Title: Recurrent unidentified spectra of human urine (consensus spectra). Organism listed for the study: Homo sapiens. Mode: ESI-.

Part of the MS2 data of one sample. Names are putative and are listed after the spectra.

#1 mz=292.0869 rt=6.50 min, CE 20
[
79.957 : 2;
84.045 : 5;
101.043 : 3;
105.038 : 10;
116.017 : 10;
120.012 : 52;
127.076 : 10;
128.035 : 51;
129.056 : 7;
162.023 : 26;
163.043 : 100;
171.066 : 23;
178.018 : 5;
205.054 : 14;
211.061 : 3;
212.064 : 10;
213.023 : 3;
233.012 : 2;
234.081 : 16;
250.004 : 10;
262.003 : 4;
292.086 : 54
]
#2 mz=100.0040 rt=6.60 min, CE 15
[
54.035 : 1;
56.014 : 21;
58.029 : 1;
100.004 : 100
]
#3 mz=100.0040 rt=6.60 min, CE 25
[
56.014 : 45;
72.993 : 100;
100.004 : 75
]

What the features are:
1 (292.0869): The ion is C11H18NO6S-.
Peak assignments: 84.045 C4H6NO- | 105.038 C4H9OS- loss of C7H9NO5 | 116.017 C4H6NOS- loss of C7H12O5 | 120.012 C3H6NO2S- loss of C8H12O4 | 127.076 C7H11O2- loss of C4H7NO4S | 128.035 C5H6NO3- loss of C6H12O3S | 129.056 C6H9O3- loss of C5H9NO3S | 162.023 C5H8NO3S- loss of C6H10O3 | 163.043 C6H11O3S- loss of C5H7NO3 | 171.066 C8H11O4- loss of C3H7NO2S | 178.018 C5H8NO4S- loss of C6H10O2 | 205.054 C8H13O4S- loss of C3H5NO2 | 234.081 C9H16NO4S- loss of C2H2O2 | 292.086 C11H18NO6S- (precursor)
2 (100.0040): Ion C3H2NO3-, likely [M-H]- of C3H3NO3; structure open.
Peak assignments: 56.014 C2H2NO- loss of CO2 | 100.004 C3H2NO3- (precursor)
3 (100.0040): Ion C3H2NO3-, likely [M-H]- of C3H3NO3; structure open.
Peak assignments: 56.014 C2H2NO- loss of CO2 | 72.993 C2HO3- loss of HCN | 100.004 C3H2NO3- (precursor)
Ranked candidates for C3H3NO3 [M-H]-: 2-imino-3-oxopropanoic acid, N=C(C=O)C(=O)O: 6% | 3-oxoaziridine-2-carboxylic acid, O=C(O)C1NC1=O: 5% | 3-aminooxirene-2-carboxylic acid, NC1=C(C(=O)O)O1: 3% | something else: 86%
